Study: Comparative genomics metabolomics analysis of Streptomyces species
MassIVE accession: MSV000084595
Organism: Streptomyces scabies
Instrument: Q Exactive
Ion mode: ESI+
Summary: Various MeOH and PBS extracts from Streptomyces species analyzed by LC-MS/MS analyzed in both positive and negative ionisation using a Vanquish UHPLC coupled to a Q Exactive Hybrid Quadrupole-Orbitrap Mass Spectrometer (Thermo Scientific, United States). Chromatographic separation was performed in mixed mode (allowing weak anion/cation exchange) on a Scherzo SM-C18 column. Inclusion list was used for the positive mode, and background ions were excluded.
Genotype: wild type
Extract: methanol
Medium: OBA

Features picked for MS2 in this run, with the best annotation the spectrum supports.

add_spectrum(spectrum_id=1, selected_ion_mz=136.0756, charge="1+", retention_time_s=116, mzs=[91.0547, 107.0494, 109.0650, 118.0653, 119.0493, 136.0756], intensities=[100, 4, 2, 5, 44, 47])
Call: Ion formula C8H10NO+; adduct and structure open. May be an in-source fragment.
Peak assignments: 136.0756: C8H10NO+ (precursor) | 119.0493: C8H7O+ (NH3 lost) | 118.0653: C8H8N+ (H2O lost) | 91.0547: C7H7+ (CH3NO lost)

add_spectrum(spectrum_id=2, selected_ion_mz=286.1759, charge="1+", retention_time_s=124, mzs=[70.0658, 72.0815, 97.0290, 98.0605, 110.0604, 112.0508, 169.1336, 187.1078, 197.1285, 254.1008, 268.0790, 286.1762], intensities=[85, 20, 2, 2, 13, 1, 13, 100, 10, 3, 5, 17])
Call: Likely formula C13H23N3O4 ([M+H]+, ion C13H24N3O4+).
Possible structures for C13H23N3O4 [M+H]+ (probability): Val-Pro-Ala, CC(NC(=O)C1CCCN1C(=O)C(N)C(C)C)C(=O)O, p=46% | not listed, p=54%
Peak assignments: 286.1762: C13H24N3O4+ (precursor) | 197.1285: C10H17N2O2+ (C3H7NO2 lost) | 187.1078: C8H15N2O3+ (C5H9NO lost) | 169.1336: C9H17N2O+ | 110.0604: C6H8NO+ | 72.0815: C4H10N+ | 70.0658: C4H8N+

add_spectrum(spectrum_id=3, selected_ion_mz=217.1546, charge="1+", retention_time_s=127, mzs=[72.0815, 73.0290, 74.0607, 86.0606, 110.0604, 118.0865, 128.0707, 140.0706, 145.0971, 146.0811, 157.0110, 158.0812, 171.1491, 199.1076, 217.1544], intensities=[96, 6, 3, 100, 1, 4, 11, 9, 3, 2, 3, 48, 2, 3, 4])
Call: Likely formula C10H20N2O3 ([M+H]+, ion C10H21N2O3+). Likely class: Carboxylic acids and derivatives.
Peak assignments: 217.1544: C10H21N2O3+ (precursor) | 158.0812: C7H12NO3+ (C3H9N lost) | 140.0706: C7H10NO2+ (C3H11NO lost) | 128.0707: C6H10NO2+ (C4H11NO lost) | 86.0606: C4H8NO+ | 73.0290: C3H5O2+ | 72.0815: C4H10N+

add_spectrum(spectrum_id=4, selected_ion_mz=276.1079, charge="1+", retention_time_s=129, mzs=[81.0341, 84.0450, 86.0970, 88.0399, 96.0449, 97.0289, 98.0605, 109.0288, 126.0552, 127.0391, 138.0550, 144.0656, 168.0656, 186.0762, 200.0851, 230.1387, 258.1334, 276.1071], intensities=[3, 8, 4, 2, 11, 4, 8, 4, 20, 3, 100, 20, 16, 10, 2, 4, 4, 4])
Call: Ion formula C11H18NO7+; adduct and structure open. Likely class: Organooxygen compounds.
Peak assignments: 276.1071: C11H18NO7+ (precursor) | 186.0762: C8H12NO4+ (C3H6O3 lost) | 168.0656: C8H10NO3+ | 144.0656: C6H10NO3+ | 138.0550: C7H8NO2+ | 126.0552: C6H8NO2+ | 98.0605: C5H8NO+ | 97.0289: C5H5O2+ | 96.0449: C5H6NO+ | 84.0450: C4H6NO+

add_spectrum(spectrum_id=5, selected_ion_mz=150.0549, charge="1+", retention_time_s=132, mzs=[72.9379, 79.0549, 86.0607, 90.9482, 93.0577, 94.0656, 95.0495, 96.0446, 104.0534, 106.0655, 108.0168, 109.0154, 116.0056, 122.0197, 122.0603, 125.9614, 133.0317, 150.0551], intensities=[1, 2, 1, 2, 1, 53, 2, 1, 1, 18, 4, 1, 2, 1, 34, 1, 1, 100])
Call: Ion formula C8H8NO2+; adduct and structure open.
Possible structures for C8H9NO3 [M+H-H2O]+ (probability): Pyridoxal, Cc1ncc(CO)c(C=O)c1O, p=30% | not listed, p=70%
Peak assignments: 150.0551: C8H8NO2+ (precursor) | 122.0603: C7H8NO+ (CO lost) | 106.0655: C7H8N+ (CO2 lost) | 94.0656: C6H8N+ (C2O2 lost)

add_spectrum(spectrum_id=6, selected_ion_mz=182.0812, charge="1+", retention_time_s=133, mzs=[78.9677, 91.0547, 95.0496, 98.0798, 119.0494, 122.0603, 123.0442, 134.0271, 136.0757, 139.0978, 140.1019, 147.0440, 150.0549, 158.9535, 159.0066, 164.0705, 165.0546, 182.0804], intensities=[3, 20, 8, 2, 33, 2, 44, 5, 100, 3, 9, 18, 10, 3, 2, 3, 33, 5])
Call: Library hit: Tyrosine; C9H11NO3; [M+H]+; NC(Cc1ccc(O)cc1)C(=O)O.
Peak assignments: 182.0804: C9H12NO3+ (precursor) | 165.0546: C9H9O3+ (NH3 lost) | 147.0440: C9H7O2+ (H2O + NH3 lost) | 136.0757: C8H10NO+ (CH2O2 lost) | 123.0442: C7H7O2+ (C2H5NO lost) | 119.0494: C8H7O+ (CH5NO2 lost) | 95.0496: C6H7O+ (C3H5NO2 lost) | 91.0547: C7H7+ (C2H5NO3 lost)

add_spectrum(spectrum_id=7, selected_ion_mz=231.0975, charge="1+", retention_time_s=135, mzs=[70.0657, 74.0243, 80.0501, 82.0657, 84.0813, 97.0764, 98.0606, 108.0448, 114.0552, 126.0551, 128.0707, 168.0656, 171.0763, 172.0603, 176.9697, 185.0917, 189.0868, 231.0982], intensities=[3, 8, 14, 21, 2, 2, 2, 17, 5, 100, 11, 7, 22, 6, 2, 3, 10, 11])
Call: Likely formula C9H14N2O5 ([M+H]+, ion C9H15N2O5+). Likely class: Carboxylic acids and derivatives.
Peak assignments: 231.0982: C9H15N2O5+ (precursor) | 189.0868: C7H13N2O4+ (C2H2O lost) | 172.0603: C7H10NO4+ (C2H5NO lost) | 171.0763: C7H11N2O3+ (C2H4O2 lost) | 168.0656: C8H10NO3+ (CH5NO2 lost) | 128.0707: C6H10NO2+ | 126.0551: C6H8NO2+ | 114.0552: C5H8NO2+ | 108.0448: C6H6NO+ | 82.0657: C5H8N+ | 80.0501: C5H6N+ | 74.0243: C2H4NO2+

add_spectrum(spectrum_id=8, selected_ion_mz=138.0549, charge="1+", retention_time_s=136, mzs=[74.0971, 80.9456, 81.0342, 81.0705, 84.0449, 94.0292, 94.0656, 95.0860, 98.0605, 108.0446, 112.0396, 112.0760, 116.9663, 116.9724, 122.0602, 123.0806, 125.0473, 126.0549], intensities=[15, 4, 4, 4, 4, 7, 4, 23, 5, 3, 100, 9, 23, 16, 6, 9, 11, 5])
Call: Ion formula C7H8NO2+; adduct and structure open.
Peak assignments: 125.0473: C6H7NO2+• | 112.0396: C5H6NO2+ (C2H2 lost) | 94.0656: C6H8N+ (CO2 lost) | 94.0292: C5H4NO+ (C2H4O lost) | 84.0449: C4H6NO+ (C3H2O lost) | 81.0342: C5H5O+ (C2H3NO lost)

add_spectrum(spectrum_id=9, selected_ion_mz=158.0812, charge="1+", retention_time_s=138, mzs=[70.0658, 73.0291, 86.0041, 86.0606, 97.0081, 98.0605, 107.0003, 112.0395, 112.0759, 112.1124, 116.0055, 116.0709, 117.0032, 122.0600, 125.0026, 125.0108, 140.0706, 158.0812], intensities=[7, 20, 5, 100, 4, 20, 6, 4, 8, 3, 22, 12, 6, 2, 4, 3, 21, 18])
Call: Ion formula C7H12NO3+; adduct and structure open.
Peak assignments: 158.0812: C7H12NO3+ (precursor) | 140.0706: C7H10NO2+ (H2O lost) | 116.0709: C5H10NO2+ (C2H2O lost) | 112.0759: C6H10NO+ (CH2O2 lost) | 112.0395: C5H6NO2+ (C2H6O lost) | 98.0605: C5H8NO+ (C2H4O2 lost) | 86.0606: C4H8NO+ (C3H4O2 lost) | 73.0291: C3H5O2+ (C4H7NO lost) | 70.0658: C4H8N+ (C3H4O3 lost)

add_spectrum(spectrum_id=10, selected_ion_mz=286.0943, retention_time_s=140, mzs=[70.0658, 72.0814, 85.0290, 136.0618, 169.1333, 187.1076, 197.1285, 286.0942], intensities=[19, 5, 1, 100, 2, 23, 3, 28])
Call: Unassigned.

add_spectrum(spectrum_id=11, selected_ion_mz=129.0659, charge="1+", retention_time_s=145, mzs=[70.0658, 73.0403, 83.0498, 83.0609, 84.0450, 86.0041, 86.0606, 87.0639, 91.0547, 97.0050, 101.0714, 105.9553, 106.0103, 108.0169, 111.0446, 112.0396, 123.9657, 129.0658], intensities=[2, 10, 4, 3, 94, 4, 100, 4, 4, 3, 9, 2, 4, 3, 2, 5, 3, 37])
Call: Ion formula C5H9N2O2+; adduct and structure open.
Possible structures (probability): 5,6-dihydro thymine, CC1CNC(=O)NC1=O as [M+H]+, p=46% | 2-methyl-2,5-dihydropyrazine-3,6-diol, CC1NC(=O)CNC1=O as [M+H]+, p=4% | beta-Ureidoisobutyric acid, CC(CNC(N)=O)C(=O)O as [M+H-H2O]+, p=3% | not listed, p=47%
Peak assignments: 129.0658: C5H9N2O2+ (precursor) | 112.0396: C5H6NO2+ (NH3 lost) | 101.0714: C4H9N2O+ (CO lost) | 86.0606: C4H8NO+ (HNCO lost) | 84.0450: C4H6NO+ (CH3NO lost) | 73.0403: C2H5N2O+ (C3H4O lost)

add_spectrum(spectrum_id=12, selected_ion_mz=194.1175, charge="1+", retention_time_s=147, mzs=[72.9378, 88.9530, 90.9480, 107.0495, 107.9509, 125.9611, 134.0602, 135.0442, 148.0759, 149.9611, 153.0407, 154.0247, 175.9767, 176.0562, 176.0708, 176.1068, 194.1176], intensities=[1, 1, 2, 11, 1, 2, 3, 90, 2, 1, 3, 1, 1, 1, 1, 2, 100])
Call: Ion formula C11H16NO2+; adduct and structure open.
Peak assignments: 194.1176: C11H16NO2+ (precursor) | 135.0442: C8H7O2+ (C3H9N lost) | 107.0495: C7H7O+ (C4H9NO lost)

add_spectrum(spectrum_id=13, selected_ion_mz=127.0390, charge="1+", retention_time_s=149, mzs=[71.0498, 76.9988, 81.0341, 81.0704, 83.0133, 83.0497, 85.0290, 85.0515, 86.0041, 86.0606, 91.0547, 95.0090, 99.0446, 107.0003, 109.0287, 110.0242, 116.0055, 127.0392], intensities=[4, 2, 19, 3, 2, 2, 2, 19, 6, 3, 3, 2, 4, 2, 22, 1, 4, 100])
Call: Ion formula C6H7O3+; adduct and structure open. Likely class: Phenols.
Peak assignments: 127.0392: C6H7O3+ (precursor) | 109.0287: C6H5O2+ (H2O lost) | 99.0446: C5H7O2+ (CO lost) | 85.0290: C4H5O2+ (C2H2O lost) | 83.0497: C5H7O+ (CO2 lost) | 83.0133: C4H3O2+ (C2H4O lost) | 81.0341: C5H5O+ (CH2O2 lost) | 71.0498: C4H7O+ (C2O2 lost)

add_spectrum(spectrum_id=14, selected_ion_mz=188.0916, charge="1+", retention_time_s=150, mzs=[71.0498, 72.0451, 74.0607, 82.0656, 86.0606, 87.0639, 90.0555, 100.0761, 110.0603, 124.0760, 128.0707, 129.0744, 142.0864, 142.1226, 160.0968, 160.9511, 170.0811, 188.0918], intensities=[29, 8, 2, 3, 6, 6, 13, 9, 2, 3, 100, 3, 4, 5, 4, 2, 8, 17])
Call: Ion formula C8H14NO4+; adduct and structure open.
Peak assignments: 188.0918: C8H14NO4+ (precursor) | 170.0811: C8H12NO3+ (H2O lost) | 160.0968: C7H14NO3+ (CO lost) | 128.0707: C6H10NO2+ (C2H4O2 lost) | 100.0761: C5H10NO+ (C3H4O3 lost) | 90.0555: C3H8NO2+ (C5H6O2 lost) | 86.0606: C4H8NO+ | 72.0451: C3H6NO+ | 71.0498: C4H7O+

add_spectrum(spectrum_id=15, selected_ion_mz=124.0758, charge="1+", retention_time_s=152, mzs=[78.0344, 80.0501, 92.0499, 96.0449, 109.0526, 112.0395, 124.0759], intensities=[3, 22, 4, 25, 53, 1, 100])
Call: Likely formula C7H9NO ([M+H]+, ion C7H10NO+).
Possible structures for C7H9NO [M+H]+ (probability): 2-but-1-en-2-yl-1,3-oxazole, C=C(CC)c1ncco1, p=8% | o-Anisidine, COc1ccccc1N, p=4% | not listed, p=88%
Peak assignments: 124.0759: C7H10NO+ (precursor) | 109.0526: C6H7NO+• | 96.0449: C5H6NO+ (C2H4 lost) | 92.0499: C6H6N+ (CH4O lost) | 80.0501: C5H6N+ (C2H4O lost) | 78.0344: C5H4N+ (C2H6O lost)

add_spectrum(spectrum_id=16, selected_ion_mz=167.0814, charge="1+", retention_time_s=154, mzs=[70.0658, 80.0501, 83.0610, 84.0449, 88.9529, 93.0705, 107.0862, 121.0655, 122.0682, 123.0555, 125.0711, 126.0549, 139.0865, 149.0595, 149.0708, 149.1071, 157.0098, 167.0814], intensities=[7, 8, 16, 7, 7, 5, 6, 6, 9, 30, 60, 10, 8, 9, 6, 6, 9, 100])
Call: Ion formula C8H11N2O2+; adduct and structure open.
Peak assignments: 167.0814: C8H11N2O2+ (precursor) | 149.0708: C8H9N2O+ (H2O lost) | 139.0865: C7H11N2O+ (CO lost) | 126.0549: C6H8NO2+ (C2H3N lost) | 125.0711: C6H9N2O+ (C2H2O lost) | 123.0555: C6H7N2O+ (C2H4O lost) | 93.0705: C7H9+ (CH2N2O2 lost) | 84.0449: C4H6NO+ (C4H5NO lost) | 83.0610: C4H7N2+ (C4H4O2 lost) | 80.0501: C5H6N+ (C3H5NO2 lost) | 70.0658: C4H8N+ (C4H3NO2 lost)

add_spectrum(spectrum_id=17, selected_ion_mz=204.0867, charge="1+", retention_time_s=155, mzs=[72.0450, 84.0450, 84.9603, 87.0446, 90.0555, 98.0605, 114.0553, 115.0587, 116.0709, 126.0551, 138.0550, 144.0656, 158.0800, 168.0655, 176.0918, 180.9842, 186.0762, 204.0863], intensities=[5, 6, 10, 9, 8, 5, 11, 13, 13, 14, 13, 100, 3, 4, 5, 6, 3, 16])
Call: Ion formula C8H14NO5+; adduct and structure open.
Peak assignments: 204.0863: C8H14NO5+ (precursor) | 176.0918: C7H14NO4+ (CO lost) | 168.0655: C8H10NO3+ (2 H2O lost) | 144.0656: C6H10NO3+ (C2H4O2 lost) | 138.0550: C7H8NO2+ (CH6O3 lost) | 126.0551: C6H8NO2+ (C2H6O3 lost) | 116.0709: C5H10NO2+ (C3H4O3 lost) | 114.0553: C5H8NO2+ (C3H6O3 lost) | 98.0605: C5H8NO+ | 90.0555: C3H8NO2+ | 87.0446: C4H7O2+ | 84.0450: C4H6NO+ | 72.0450: C3H6NO+

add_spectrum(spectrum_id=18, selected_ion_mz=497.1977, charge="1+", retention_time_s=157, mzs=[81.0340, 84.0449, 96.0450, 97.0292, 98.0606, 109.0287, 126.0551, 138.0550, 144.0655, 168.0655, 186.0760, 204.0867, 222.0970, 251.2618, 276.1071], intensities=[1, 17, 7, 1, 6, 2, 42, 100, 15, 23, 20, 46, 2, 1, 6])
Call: [M+H]+ of (NAG)(NAM)-None (C19H32N2O13); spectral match. CC(=O)NC1C(OC2C(CO)OC(O)C(NC(C)=O)C2OC(C)C(=O)O)OC(CO)C(O)C1O.
Peak assignments: 204.0867: C8H14NO5+ HexNAc oxonium | 186.0760: C8H12NO4+ | 168.0655: C8H10NO3+ | 144.0655: C6H10NO3+ | 138.0550: C7H8NO2+ | 126.0551: C6H8NO2+ | 98.0606: C5H8NO+ | 84.0449: C4H6NO+

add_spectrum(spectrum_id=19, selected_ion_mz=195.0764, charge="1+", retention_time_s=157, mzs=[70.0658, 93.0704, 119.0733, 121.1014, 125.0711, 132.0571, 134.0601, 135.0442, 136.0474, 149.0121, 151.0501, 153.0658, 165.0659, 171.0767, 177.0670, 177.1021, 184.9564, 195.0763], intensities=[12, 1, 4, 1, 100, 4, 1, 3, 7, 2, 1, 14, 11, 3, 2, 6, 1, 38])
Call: Ion formula C9H11N2O3+; adduct and structure open.
Peak assignments: 195.0763: C9H11N2O3+ (precursor) | 165.0659: C8H9N2O2+ (CH2O lost) | 153.0658: C7H9N2O2+ (C2H2O lost) | 125.0711: C6H9N2O+ (C3H2O2 lost) | 70.0658: C4H8N+

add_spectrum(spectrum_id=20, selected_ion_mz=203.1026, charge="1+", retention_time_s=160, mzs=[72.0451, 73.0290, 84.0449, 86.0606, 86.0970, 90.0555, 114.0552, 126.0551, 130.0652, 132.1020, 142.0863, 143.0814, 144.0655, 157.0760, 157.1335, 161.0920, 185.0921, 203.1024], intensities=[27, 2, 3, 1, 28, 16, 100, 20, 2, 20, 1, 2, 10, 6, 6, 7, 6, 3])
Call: Likely formula C8H14N2O4 ([M+H]+, ion C8H15N2O4+). Likely class: Carboxylic acids and derivatives.
Possible structures for C8H14N2O4 [M+H]+ (probability): 3-(3-acetamidopropanoylamino)propanoic acid, CC(=O)NCCC(=O)NCCC(=O)O, p=8% | 2-[[(2S)-2-acetamidopropanoyl]amino]propanoic acid, CC(=O)NC(C)C(=O)NC(C)C(=O)O, p=5% | 2-(3-acetamidopropanoylamino)propanoic acid, CC(=O)NCCC(=O)NC(C)C(=O)O (in silico), p=4% | not listed, p=83%
Peak assignments: 203.1024: C8H15N2O4+ (precursor) | 185.0921: C8H13N2O3+ (H2O lost) | 161.0920: C6H13N2O3+ (C2H2O lost) | 144.0655: C6H10NO3+ (C2H5NO lost) | 132.1020: C6H14NO2+ (C2HNO2 lost) | 126.0551: C6H8NO2+ (C2H7NO2 lost) | 114.0552: C5H8NO2+ (C3H7NO2 lost) | 90.0555: C3H8NO2+ | 86.0970: C5H12N+ | 72.0451: C3H6NO+

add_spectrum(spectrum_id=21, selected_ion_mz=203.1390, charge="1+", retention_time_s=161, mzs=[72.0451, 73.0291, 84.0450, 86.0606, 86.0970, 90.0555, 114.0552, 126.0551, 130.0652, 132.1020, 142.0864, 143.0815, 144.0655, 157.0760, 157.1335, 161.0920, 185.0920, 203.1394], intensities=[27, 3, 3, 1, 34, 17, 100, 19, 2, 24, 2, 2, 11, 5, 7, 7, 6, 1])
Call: Likely formula C9H18N2O3 ([M+H]+, ion C9H19N2O3+).
Peak assignments: 203.1394: C9H19N2O3+ (precursor) | 161.0920: C6H13N2O3+ (C3H6 lost) | 157.1335: C8H17N2O+ (CH2O2 lost) | 144.0655: C6H10NO3+ (C3H9N lost) | 132.1020: C6H14NO2+ (C3H5NO lost) | 126.0551: C6H8NO2+ (C3H11NO lost) | 114.0552: C5H8NO2+ (C4H11NO lost) | 90.0555: C3H8NO2+ | 86.0970: C5H12N+ | 72.0451: C3H6NO+

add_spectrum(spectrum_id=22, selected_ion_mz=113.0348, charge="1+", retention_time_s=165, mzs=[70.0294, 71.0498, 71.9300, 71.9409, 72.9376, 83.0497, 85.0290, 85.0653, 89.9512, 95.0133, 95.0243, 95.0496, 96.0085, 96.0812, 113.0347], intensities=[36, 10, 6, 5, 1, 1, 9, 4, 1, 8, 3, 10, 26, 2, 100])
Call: Likely formula C4H4N2O2 ([M+H]+, ion C4H5N2O2+).
Possible structures for C4H4N2O2 [M+H]+ (probability): Uracil, O=c1cc[nH]c(=O)[nH]1, p=14% | not listed, p=86%
Peak assignments: 113.0347: C4H5N2O2+ (precursor) | 96.0085: C4H2NO2+ (NH3 lost) | 95.0243: C4H3N2O+ (H2O lost) | 70.0294: C3H4NO+ (HNCO lost)

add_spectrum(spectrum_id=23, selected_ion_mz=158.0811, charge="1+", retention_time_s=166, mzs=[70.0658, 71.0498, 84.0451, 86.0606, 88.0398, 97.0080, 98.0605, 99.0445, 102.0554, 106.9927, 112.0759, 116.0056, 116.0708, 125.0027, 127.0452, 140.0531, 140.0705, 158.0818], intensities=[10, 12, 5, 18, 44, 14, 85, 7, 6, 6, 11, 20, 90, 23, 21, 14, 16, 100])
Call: Ion formula C7H12NO3+; adduct and structure open.
Peak assignments: 158.0818: C7H12NO3+ (precursor) | 140.0705: C7H10NO2+ (H2O lost) | 116.0708: C5H10NO2+ (C2H2O lost) | 112.0759: C6H10NO+ (CH2O2 lost) | 102.0554: C4H8NO2+ (C3H4O lost) | 99.0445: C5H7O2+ (C2H5NO lost) | 98.0605: C5H8NO+ (C2H4O2 lost) | 88.0398: C3H6NO2+ (C4H6O lost) | 86.0606: C4H8NO+ (C3H4O2 lost) | 84.0451: C4H6NO+ (C3H6O2 lost) | 71.0498: C4H7O+ (C3H5NO2 lost) | 70.0658: C4H8N+ (C3H4O3 lost)

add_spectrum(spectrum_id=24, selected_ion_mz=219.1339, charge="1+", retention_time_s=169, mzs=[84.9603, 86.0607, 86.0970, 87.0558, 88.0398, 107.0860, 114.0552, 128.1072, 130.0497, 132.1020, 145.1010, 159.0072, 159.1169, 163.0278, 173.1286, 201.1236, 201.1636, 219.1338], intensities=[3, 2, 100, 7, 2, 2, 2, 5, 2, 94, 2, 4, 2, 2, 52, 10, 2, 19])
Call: Likely formula C9H18N2O4 ([M+H]+, ion C9H19N2O4+). Likely class: Carboxylic acids and derivatives.
Possible structures for C9H18N2O4 [M+H]+ (probability): Serylleucine, CC(C)CC(NC(=O)C(N)CO)C(=O)O, p=30% | Ser-Ile, CCC(C)C(NC(=O)C(N)CO)C(=O)O, p=6% | not listed, p=64%
Peak assignments: 219.1338: C9H19N2O4+ (precursor) | 201.1236: C9H17N2O3+ (H2O lost) | 173.1286: C8H17N2O2+ (CH2O2 lost) | 132.1020: C6H14NO2+ (C3H5NO2 lost) | 128.1072: C7H14NO+ (C2H5NO3 lost) | 87.0558: C3H7N2O+ | 86.0970: C5H12N+

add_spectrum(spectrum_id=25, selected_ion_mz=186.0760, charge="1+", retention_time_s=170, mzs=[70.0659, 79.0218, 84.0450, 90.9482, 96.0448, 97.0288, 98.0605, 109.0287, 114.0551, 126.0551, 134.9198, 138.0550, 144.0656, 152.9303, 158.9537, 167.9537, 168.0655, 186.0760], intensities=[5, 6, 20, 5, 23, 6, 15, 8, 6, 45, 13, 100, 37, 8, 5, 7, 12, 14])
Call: Ion formula C8H12NO4+; adduct and structure open. Likely class: Organooxygen compounds.
Peak assignments: 186.0760: C8H12NO4+ (precursor) | 168.0655: C8H10NO3+ (H2O lost) | 144.0656: C6H10NO3+ (C2H2O lost) | 138.0550: C7H8NO2+ (CH4O2 lost) | 126.0551: C6H8NO2+ (C2H4O2 lost) | 114.0551: C5H8NO2+ (C3H4O2 lost) | 109.0287: C6H5O2+ (C2H7NO2 lost) | 98.0605: C5H8NO+ (C3H4O3 lost) | 97.0288: C5H5O2+ (C3H7NO2 lost) | 96.0448: C5H6NO+ (C3H6O3 lost) | 84.0450: C4H6NO+ | 70.0659: C4H8N+

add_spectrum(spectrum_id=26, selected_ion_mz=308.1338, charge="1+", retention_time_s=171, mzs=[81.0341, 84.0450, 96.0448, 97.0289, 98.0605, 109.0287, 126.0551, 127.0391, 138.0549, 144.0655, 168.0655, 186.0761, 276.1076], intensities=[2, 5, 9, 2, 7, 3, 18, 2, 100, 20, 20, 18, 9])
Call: Likely formula C12H21NO8 ([M+H]+, ion C12H22NO8+). Likely class: Organooxygen compounds.
Possible structures for C12H21NO8 [M+H]+ (probability): COC1OC(CO)C(O)C(OC(C)C(=O)O)C1NC(C)=O, p=47% | not listed, p=53%
Peak assignments: 276.1076: C11H18NO7+ (CH4O lost) | 186.0761: C8H12NO4+ | 168.0655: C8H10NO3+ | 144.0655: C6H10NO3+ | 138.0549: C7H8NO2+ | 126.0551: C6H8NO2+ | 98.0605: C5H8NO+ | 96.0448: C5H6NO+ | 84.0450: C4H6NO+

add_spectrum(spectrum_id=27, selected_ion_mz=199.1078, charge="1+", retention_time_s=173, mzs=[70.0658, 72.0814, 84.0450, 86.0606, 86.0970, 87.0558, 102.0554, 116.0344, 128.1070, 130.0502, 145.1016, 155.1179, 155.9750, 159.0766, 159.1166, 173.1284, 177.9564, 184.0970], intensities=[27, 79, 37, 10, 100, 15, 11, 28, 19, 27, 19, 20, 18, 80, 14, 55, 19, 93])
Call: Ion formula C9H15N2O3+; adduct and structure open.
Peak assignments: 159.0766: C6H11N2O3+ (C3H4 lost) | 155.1179: C8H15N2O+ (CO2 lost) | 130.0502: C5H8NO3+ (C4H7N lost) | 128.1070: C7H14NO+ (C2HNO2 lost) | 116.0344: C4H6NO3+ (C5H9N lost) | 102.0554: C4H8NO2+ (C5H7NO lost) | 87.0558: C3H7N2O+ | 86.0970: C5H12N+ | 86.0606: C4H8NO+ | 84.0450: C4H6NO+ | 72.0814: C4H10N+ | 70.0658: C4H8N+

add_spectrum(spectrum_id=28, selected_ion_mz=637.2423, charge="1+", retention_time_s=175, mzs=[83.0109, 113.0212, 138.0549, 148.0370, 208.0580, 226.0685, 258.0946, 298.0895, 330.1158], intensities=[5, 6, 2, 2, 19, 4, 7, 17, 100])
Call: Ion formula C24H42N2NaO16+; adduct and structure open. Likely class: Organooxygen compounds.
Peak assignments: 298.0895: C11H17NNaO7+ | 258.0946: C9H17NNaO6+ | 208.0580: C8H11NNaO4+ | 113.0212: C3H6NaO3+ | 83.0109: C2H4NaO2+

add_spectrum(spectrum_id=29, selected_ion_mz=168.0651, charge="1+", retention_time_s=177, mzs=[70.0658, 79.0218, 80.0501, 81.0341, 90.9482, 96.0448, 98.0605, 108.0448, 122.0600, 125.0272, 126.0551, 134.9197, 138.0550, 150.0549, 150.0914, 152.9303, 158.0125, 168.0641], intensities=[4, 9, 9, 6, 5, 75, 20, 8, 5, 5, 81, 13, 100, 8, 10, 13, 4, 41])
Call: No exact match. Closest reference: N-acetylglucosamine, CC(=O)NC1C(O)OC(CO)C(O)C1O ([M+H-2H2O]+ 186.0761), shifted by -18.0106 (-H2O). That gives C8H10NO3+. The link is tentative.
Peak assignments: 168.0641: C8H10NO3+ (precursor) | 150.0549: C8H8NO2+ (H2O lost) | 138.0550: C7H8NO2+ (CH2O lost) | 126.0551: C6H8NO2+ (C2H2O lost) | 108.0448: C6H6NO+ (C2H4O2 lost) | 98.0605: C5H8NO+ (C3H2O2 lost) | 96.0448: C5H6NO+ (C3H4O2 lost) | 81.0341: C5H5O+ (C3H5NO2 lost) | 80.0501: C5H6N+ (C3H4O3 lost) | 70.0658: C4H8N+ (C4H2O3 lost)
